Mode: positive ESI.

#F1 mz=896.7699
mz 79.054 abund 21 = C6H7+
mz 81.070 abund 80 = C6H9+
mz 89.060 abund 35
mz 93.070 abund 33 = C7H9+
mz 95.086 abund 71 = C7H11+
mz 109.101 abund 44 = C8H13+
mz 121.101 abund 26 = C9H13+
mz 599.504 abund 100 = C39H67O4+
mz 600.509 abund 46
mz 601.516 abund 22
Interpretation: Lipid: TG 54:6 (C57H98O6, [M+NH4]+). Eluted at 6.5 min.

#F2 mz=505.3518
mz 145.028 abund 27 = C9H5O2+
mz 177.055 abund 100 = C10H9O3+
mz 178.058 abund 14
Interpretation: The ion is C30H49O6+. Eluted at 5.8 min.

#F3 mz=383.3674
mz 81.070 abund 48 = C6H9+
mz 95.086 abund 59 = C7H11+
mz 109.101 abund 64 = C8H13+
mz 121.101 abund 28 = C9H13+
mz 135.117 abund 66 = C10H15+
mz 147.117 abund 100 = C11H15+
mz 149.132 abund 34 = C11H17+
mz 161.132 abund 84 = C12H17+
mz 175.148 abund 36 = C13H19+
mz 383.367 abund 96 = C28H47+ precursor
Interpretation: The ion is C28H47+. Class: Steroids and steroid derivatives. Eluted at 5.6 min.
Candidates, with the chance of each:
- Campesterol, CC(C)C(C)CCC(C)C1CCC2C3CC=C4CC(O)CCC4(C)C3CCC12C as [M+H-H2O]+, p=0.26
- 6alpha-hydroxycampestanol, CC(C)C(C)CCC(C)C1CCC2C3CC(O)C4CC(O)CCC4(C)C3CCC12C as [M+H-2H2O]+, p=0.04
- none of these, p=0.70

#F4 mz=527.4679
mz 81.070 abund 73 = C6H9+
mz 95.086 abund 78 = C7H11+
mz 97.101 abund 58 = C7H13+
mz 109.101 abund 49 = C8H13+
mz 121.102 abund 44 = C9H13+
mz 135.117 abund 47 = C10H15+
mz 149.133 abund 43 = C11H17+
mz 219.211 abund 44 = C16H27+
mz 237.221 abund 100 = C16H29O+
mz 491.445 abund 49 = C32H59O3+
Interpretation: Ion C32H63O5+, likely [M+H]+ of C32H62O5; structure open. Eluted at 6.4 min.
Candidates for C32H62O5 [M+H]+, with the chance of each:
- 16-(16-hydroxyhexadecanoyloxy)hexadecanoic acid, O=C(O)CCCCCCCCCCCCCCCOC(=O)CCCCCCCCCCCCCCCO, p=0.31
- 16-hydroxyhexadecanoyl 16-hydroxyhexadecanoate, O=C(CCCCCCCCCCCCCCCO)OC(=O)CCCCCCCCCCCCCCCO, p=0.05
- none of these, p=0.64

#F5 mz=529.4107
mz 81.070 abund 89 = C6H9+
mz 83.086 abund 61 = C6H11+
mz 89.060 abund 82
mz 95.086 abund 100 = C7H11+
mz 133.086 abund 63
mz 363.326 abund 57 = C24H43O2+
mz 399.347 abund 84 = C24H47O4+
mz 437.363 abund 61 = C27H49O4+
mz 455.373 abund 69 = C27H51O5+
mz 529.409 abund 63 = C30H57O7+ precursor
Interpretation: Best ion formula, uncertain: C30H57O7+. Eluted at 5.6 min.

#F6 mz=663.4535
mz 327.078 abund 24 = C18H16O4P+
mz 383.141 abund 42 = C22H24O4P+
mz 439.203 abund 59 = C26H32O4P+
mz 440.207 abund 20
mz 495.266 abund 100 = C30H40O4P+
mz 496.269 abund 35
mz 551.328 abund 54 = C34H48O4P+
mz 552.331 abund 24
mz 607.391 abund 31 = C38H56O4P+
mz 608.394 abund 16
Interpretation: Putatively Tris(2,4-di-tert-butylphenyl)phosphate (C42H63O4P, [M+H]+): CC(C)(C)c1ccc(OP(=O)(Oc2ccc(C(C)(C)C)cc2C(C)(C)C)Oc2ccc(C(C)(C)C)cc2C(C)(C)C)c(C(C)(C)C)c1 Isomers are not excluded. Eluted at 6.0 min.

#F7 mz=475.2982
mz 251.047 abund 86 = C12H12O4P+
mz 252.050 abund 11
mz 307.109 abund 75 = C16H20O4P+
mz 308.112 abund 15
mz 363.172 abund 100 = C20H28O4P+
mz 364.176 abund 26
mz 419.235 abund 15 = C24H36O4P+
mz 420.238 abund 5
Interpretation: Ion C28H44O4P+, likely [M+H]+ of C28H43O4P; structure open. Class: Organic phosphoric acids and derivatives. Eluted at 5.8 min.
Candidates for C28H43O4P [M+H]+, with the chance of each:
- bis(2,4-ditert-butylphenyl) hydrogen phosphate, CC(C)(C)c1ccc(OP(=O)(O)Oc2ccc(C(C)(C)C)cc2C(C)(C)C)c(C(C)(C)C)c1, p=0.30
- bis(2,6-ditert-butylphenyl) hydrogen phosphate, CC(C)(C)c1cccc(C(C)(C)C)c1OP(=O)(O)Oc1c(C(C)(C)C)cccc1C(C)(C)C, p=0.07
- CC(C)(C)CC(C)(C)c1ccc(OP(=O)(O)Oc2ccc(C(C)(C)CC(C)(C)C)cc2)cc1, p=0.04
- bis(3,5-ditert-butylphenyl) hydrogen phosphate, CC(C)(C)c1cc(OP(=O)(O)Oc2cc(C(C)(C)C)cc(C(C)(C)C)c2)cc(C(C)(C)C)c1, p=0.03
- none of these, p=0.56

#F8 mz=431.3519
mz 119.086 abund 23 = C9H11+
mz 135.080 abund 9 = C9H11O+
mz 151.075 abund 29 = C9H11O2+
mz 165.055 abund 9 = C9H9O3+
mz 165.091 abund 13 = C10H13O2+
mz 167.070 abund 100 = C9H11O3+
mz 168.074 abund 15
mz 193.086 abund 12 = C11H13O3+
mz 207.102 abund 15 = C12H15O3+
mz 431.351 abund 30 = C28H47O3+ precursor
Interpretation: The ion is C28H47O3+. Eluted at 6.6 min.
Candidates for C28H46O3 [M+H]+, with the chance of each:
- CC(=CCC1=C(O)C(C)=C(C)C(=O)C1=O)CCCC(C)CCCC(C)CCCC(C)C, p=0.12
- CC1=C(C)C2=C(CCC(C)(CCCC(C)CCCC(C)CCCC(C)C)O2)C(=O)C1=O, p=0.03
- Cc1c(O)cc2c(c1C)OC(C)(CCCC(C)CCCC(C)CCCC(C)C)CC2=O, p=0.03
- none of these, p=0.82

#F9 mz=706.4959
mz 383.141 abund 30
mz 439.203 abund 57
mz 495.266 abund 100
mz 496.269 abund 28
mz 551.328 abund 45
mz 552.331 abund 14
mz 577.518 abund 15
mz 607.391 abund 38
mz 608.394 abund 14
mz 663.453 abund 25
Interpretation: No confident match or formula. Eluted at 5.9 min.

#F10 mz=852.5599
mz 81.070 abund 25 = C6H9+
mz 83.086 abund 10 = C6H11+
mz 85.101 abund 7 = C6H13+
mz 95.086 abund 27 = C7H11+
mz 109.101 abund 16 = C8H13+
mz 123.117 abund 8 = C9H15+
mz 184.073 abund 19
mz 575.503 abund 100 = C37H67O4+
mz 576.507 abund 49
mz 577.514 abund 12
Interpretation: Level 3: PI 34:2 | C43H79O13P | [M+NH4]+. Eluted at 5.4 min.

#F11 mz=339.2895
mz 81.070 abund 28 = C6H9+
mz 83.086 abund 32 = C6H11+
mz 95.086 abund 36 = C7H11+
mz 97.101 abund 24 = C7H13+
mz 107.086 abund 12 = C8H11+
mz 109.101 abund 19 = C8H13+
mz 121.101 abund 21 = C9H13+
mz 135.117 abund 17 = C10H15+
mz 277.216 abund 12 = C18H29O2+
mz 339.289 abund 100 = C21H39O3+ precursor
Interpretation: The ion is C21H39O3+. May be an in-source fragment. Eluted at 5.5 min.

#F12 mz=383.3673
mz 81.070 abund 32 = C6H9+
mz 95.086 abund 40 = C7H11+
mz 109.101 abund 38 = C8H13+
mz 121.101 abund 20 = C9H13+
mz 135.117 abund 44 = C10H15+
mz 147.117 abund 66 = C11H15+
mz 149.133 abund 24 = C11H17+
mz 161.133 abund 57 = C12H17+
mz 175.148 abund 24 = C13H19+
mz 383.367 abund 100 = C28H47+ precursor
Interpretation: The ion is C28H47+. Eluted at 6.1 min.
Candidates, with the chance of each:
- Campesterol, CC(C)C(C)CCC(C)C1CCC2C3CC=C4CC(O)CCC4(C)C3CCC12C as [M+H-H2O]+, p=0.26
- 6alpha-hydroxycampestanol, CC(C)C(C)CCC(C)C1CCC2C3CC(O)C4CC(O)CCC4(C)C3CCC12C as [M+H-2H2O]+, p=0.04
- none of these, p=0.70

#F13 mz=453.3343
mz 86.061 abund 4
mz 187.036 abund 100 = C9H8NaO3+
mz 188.043 abund 16
mz 453.335 abund 36 = C28H46NaO3+ precursor
Interpretation: The ion is C28H46NaO3+. This ion alone may not settle the call. Eluted at 6.7 min.

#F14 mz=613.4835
mz 81.070 abund 69 = C6H9+
mz 93.070 abund 38 = C7H9+
mz 95.086 abund 62 = C7H11+
mz 103.039 abund 34 = C4H7O3+
mz 109.101 abund 51 = C8H13+
mz 121.101 abund 39 = C9H13+
mz 135.117 abund 34 = C10H15+
mz 147.117 abund 32 = C11H15+
mz 173.133 abund 32 = C13H17+
mz 613.486 abund 100 = C39H65O5+ precursor
Interpretation: Ion C39H65O5+, likely [M+H]+ of C39H64O5; structure open. Class: Glycerolipids. Eluted at 6.0 min.

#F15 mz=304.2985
mz 91.054 abund 62 = C7H7+
mz 92.058 abund 5
mz 129.989 abund 6
mz 212.237 abund 29 = C14H30N+
mz 213.243 abund 5
mz 304.299 abund 100 = C21H38N+ precursor
Interpretation: Benzododecinium, CCCCCCCCCCCC[N+](C)(C)Cc1ccccc1 or a close isomer (C21H38N, [M]+). Eluted at 7.0 min.
Candidates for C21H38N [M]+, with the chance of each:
- Benzododecinium, CCCCCCCCCCCC[N+](C)(C)Cc1ccccc1, p=0.93
- none of these, p=0.07

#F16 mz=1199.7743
mz 203.143 abund 7 = C14H19O+
mz 219.174 abund 100 = C15H23O+ from *Cc1cc(C(C)(C)C)c(O)c(C(C)(C)C)c1
mz 220.178 abund 16
mz 1199.773 abund 28 = C73H108NaO12+ precursor
Interpretation: C73H108O12, seen as [M+Na]+; assigned to Antioxidant 1010, CC(C)(C)c1cc(CCC(=O)OCC(COC(=O)CCc2cc(C(C)(C)C)c(O)c(C(C)(C)C)c2)(COC(=O)CCc2cc(C(C)(C)C)c(O)c(C(C)(C)C)c2)COC(=O)CCc2cc(C(C)(C)C)c(O)c(C(C)(C)C)c2)cc(C(C)(C)C)c1O. Eluted at 6.8 min.
Candidates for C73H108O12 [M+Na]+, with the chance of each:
- Antioxidant 1010, CC(C)(C)c1cc(CCC(=O)OCC(COC(=O)CCc2cc(C(C)(C)C)c(O)c(C(C)(C)C)c2)(COC(=O)CCc2cc(C(C)(C)C)c(O)c(C(C)(C)C)c2)COC(=O)CCc2cc(C(C)(C)C)c(O)c(C(C)(C)C)c2)cc(C(C)(C)C)c1O, p=0.96
- none of these, p=0.04

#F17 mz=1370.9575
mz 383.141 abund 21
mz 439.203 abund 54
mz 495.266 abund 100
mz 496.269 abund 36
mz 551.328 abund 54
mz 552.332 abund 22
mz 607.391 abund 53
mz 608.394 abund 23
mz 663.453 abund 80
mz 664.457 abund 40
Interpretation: Unassigned. Eluted at 5.9 min.

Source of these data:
Source: Zea mays
Mass spectrometer: Q-Exactive
Preparation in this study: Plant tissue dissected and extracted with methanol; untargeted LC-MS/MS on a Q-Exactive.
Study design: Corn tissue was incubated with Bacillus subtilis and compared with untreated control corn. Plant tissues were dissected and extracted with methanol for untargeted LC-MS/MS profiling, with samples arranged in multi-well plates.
Extract: methanol
Treatment: untreated control
Material: corn plant tissue
Title: Corn-Bacillus Interaction V
